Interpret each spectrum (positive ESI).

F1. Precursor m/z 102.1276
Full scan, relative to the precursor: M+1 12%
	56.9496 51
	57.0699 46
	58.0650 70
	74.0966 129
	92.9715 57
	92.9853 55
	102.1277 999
Likely formula C6H15N ([M+H]+, ion C6H16N+). Likely class: Organonitrogen compounds. Elutes at 88 s. Collision energy 50.
Chance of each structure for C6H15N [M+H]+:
  Triethylamine, CCN(CC)CC (49%)
  1,3-Dimethylbutylamine, CC(C)CC(C)N (8%)
  hexylamine, CCCCCCN (6%)
  other (37%)
Assigned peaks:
  57.0699: C4H9+
  58.0650: C3H8N+
  74.0966: C4H12N+
  102.1277: C6H16N+ (precursor)

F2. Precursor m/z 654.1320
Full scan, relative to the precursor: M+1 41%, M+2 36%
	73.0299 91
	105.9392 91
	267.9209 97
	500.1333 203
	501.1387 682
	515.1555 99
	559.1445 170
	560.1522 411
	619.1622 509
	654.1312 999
Not annotated. Elutes at 85 s. Collision energy 50.

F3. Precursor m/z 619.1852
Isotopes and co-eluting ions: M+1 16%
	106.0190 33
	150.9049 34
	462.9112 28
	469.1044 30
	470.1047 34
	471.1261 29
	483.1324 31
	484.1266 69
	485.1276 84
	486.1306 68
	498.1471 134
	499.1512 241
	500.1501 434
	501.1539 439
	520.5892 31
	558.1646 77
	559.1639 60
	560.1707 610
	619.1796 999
Unassigned. Elutes at 89 s. Collision energy 50.

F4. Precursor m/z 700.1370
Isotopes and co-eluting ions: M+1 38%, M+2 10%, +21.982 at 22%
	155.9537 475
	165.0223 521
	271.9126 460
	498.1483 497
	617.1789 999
No confident match or formula. Elutes at 88 s. Collision energy 50.

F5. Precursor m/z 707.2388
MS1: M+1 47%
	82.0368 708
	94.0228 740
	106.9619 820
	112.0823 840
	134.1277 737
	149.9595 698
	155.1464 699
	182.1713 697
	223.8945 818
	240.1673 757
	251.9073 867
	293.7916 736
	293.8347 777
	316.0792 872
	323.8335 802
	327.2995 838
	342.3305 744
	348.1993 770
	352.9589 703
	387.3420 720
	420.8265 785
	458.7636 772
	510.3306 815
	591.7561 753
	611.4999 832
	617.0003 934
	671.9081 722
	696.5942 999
No annotation. Elutes at 87 s. Collision energy 50.

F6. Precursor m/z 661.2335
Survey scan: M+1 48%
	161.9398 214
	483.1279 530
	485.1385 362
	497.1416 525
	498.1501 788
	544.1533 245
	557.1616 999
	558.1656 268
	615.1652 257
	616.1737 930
No annotation. Elutes at 90 s. Collision energy 50.

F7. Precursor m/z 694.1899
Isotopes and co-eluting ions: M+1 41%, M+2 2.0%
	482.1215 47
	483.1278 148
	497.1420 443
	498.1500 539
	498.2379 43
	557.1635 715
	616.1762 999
No confident match or formula. Elutes at 86 s. Collision energy 50.

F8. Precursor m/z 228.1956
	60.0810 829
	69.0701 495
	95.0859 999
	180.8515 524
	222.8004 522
Ion formula C13H26NO2+; adduct and structure open. Elutes at 83 s. Collision energy 50.
Assigned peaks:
  60.0810: C3H10N+
  69.0701: C5H9+
  95.0859: C7H11+

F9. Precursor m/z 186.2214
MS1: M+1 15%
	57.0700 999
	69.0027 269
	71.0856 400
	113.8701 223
Ion formula C12H28N+; adduct and structure open. Likely class: Organonitrogen compounds. Elutes at 87 s. Collision energy 50.
Assigned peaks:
  57.0700: C4H9+
  71.0856: C5H11+

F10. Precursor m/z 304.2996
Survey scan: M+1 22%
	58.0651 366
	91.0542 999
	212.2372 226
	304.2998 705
Ion formula C21H38N+; adduct and structure open. Likely class: Benzene and substituted derivatives. Elutes at 85 s. Collision energy 50.
Assigned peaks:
  58.0651: C3H8N+
  91.0542: C7H7+
  212.2372: C14H30N+
  304.2998: C21H38N+ (precursor)

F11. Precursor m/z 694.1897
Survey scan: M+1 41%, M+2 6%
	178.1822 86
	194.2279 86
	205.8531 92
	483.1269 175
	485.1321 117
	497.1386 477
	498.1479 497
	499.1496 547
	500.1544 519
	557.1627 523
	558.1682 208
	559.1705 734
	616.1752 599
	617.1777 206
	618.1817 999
No annotation. Elutes at 90 s. Collision energy 50.

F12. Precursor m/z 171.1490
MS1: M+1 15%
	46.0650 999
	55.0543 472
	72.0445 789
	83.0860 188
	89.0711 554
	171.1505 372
C9H18N2O, seen as [M+H]+; assigned to 3-Cyclohexyl-1,1-dimethylurea, CN(C)C(=O)NC1CCCCC1. Likely class: Organic carbonic acids and derivatives. Elutes at 87 s. Collision energy 50.
Chance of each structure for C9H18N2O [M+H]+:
  3-Cyclohexyl-1,1-dimethylurea, CN(C)C(=O)NC1CCCCC1 (92%)
  other (8%)
Assigned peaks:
  46.0650: C2H8N+
  55.0543: C4H7+
  72.0445: C3H6NO+
  83.0860: C6H11+ (piece *C1CCCCC1)
  89.0711: C3H9N2O+
  171.1505: C9H19N2O+ (precursor)

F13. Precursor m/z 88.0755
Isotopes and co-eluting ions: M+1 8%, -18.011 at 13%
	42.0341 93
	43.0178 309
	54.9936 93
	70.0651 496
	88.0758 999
Likely formula C4H9NO ([M+H]+, ion C4H10NO+). Elutes at 86 s. Collision energy 50.
Chance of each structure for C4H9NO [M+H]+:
  Dimethylacetamide, CC(=O)N(C)C (7%)
  N-ethylacetamide, CCNC(C)=O (6%)
  2-(1-Aziridinyl)ethanol, OCCN1CC1 (4%)
  other (83%)
Assigned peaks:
  42.0341: C2H4N+
  43.0178: C2H3O+
  70.0651: C4H8N+
  88.0758: C4H10NO+ (precursor)

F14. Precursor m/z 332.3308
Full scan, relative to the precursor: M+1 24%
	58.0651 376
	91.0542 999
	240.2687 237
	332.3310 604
[M]+ of C23H42N: Benzyl-dimethyl-tetradecylammonium, CCCCCCCCCCCCCC[N+](C)(C)Cc1ccccc1, or an isomer much like it. Likely class: Benzene and substituted derivatives. Elutes at 87 s. Collision energy 50.
Chance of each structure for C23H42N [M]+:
  Benzyl-dimethyl-tetradecylammonium, CCCCCCCCCCCCCC[N+](C)(C)Cc1ccccc1 (97%)
  other (3%)
Assigned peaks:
  58.0651: C3H8N+
  91.0542: C7H7+
  240.2687: C16H34N+
  332.3310: C23H42N+ (precursor)

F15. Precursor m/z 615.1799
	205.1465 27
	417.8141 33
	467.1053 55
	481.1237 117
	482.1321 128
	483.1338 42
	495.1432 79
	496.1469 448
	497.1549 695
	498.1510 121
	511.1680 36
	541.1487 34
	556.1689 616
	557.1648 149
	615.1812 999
Not annotated. Elutes at 86 s. Collision energy 50.

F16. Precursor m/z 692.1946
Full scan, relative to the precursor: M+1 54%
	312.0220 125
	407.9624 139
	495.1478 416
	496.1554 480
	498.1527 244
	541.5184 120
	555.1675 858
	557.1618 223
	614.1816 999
Unassigned. Elutes at 90 s. Collision energy 50.

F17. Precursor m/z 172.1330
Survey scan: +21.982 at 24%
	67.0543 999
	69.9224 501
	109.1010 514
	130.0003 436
Ion formula C9H18NO2+; adduct and structure open. Elutes at 83 s. Collision energy 50.
Assigned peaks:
  67.0543: C5H7+
  109.1010: C8H13+

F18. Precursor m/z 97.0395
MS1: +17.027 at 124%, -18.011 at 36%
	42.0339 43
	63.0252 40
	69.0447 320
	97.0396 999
Likely formula C4H4N2O ([M+H]+, ion C4H5N2O+). Elutes at 88 s. Collision energy 50.
Chance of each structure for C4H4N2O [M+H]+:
  1H-imidazole-5-carbaldehyde, O=Cc1cnc[nH]1 (12%)
  other (88%)
Assigned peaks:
  42.0339: C2H4N+
  69.0447: C3H5N2+
  97.0396: C4H5N2O+ (precursor)

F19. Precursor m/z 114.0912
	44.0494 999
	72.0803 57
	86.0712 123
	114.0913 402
Ion formula C6H12NO+; adduct and structure open. Elutes at 84 s. Collision energy 50.
Assigned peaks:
  44.0494: C2H6N+
  72.0803: C4H10N+
  114.0913: C6H12NO+ (precursor)

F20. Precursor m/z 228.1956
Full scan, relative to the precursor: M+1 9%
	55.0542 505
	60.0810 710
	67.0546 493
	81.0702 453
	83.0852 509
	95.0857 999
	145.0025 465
Ion formula C13H26NO2+; adduct and structure open. Elutes at 88 s. Collision energy 50.
Assigned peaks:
  55.0542: C4H7+
  60.0810: C3H10N+
  67.0546: C5H7+
  81.0702: C6H9+
  83.0852: C6H11+
  95.0857: C7H11+

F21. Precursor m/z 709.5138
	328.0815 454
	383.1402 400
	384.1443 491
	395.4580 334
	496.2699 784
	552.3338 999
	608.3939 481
Unassigned. Elutes at 90 s. Collision energy 50.

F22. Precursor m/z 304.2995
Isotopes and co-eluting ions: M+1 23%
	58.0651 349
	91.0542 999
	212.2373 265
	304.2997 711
Ion formula C21H38N+; adduct and structure open. Elutes at 90 s. Collision energy 50.
Assigned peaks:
  58.0651: C3H8N+
  91.0542: C7H7+
  212.2373: C14H30N+
  304.2997: C21H38N+ (precursor)

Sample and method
Organism or sample type: Homo sapiens (uninfected)
Acquired on: Thermo Orbitrap Exploris 240
Material: red blood cells
Time: 12 h
Health: uninfected
Dose: 41 µM
Sample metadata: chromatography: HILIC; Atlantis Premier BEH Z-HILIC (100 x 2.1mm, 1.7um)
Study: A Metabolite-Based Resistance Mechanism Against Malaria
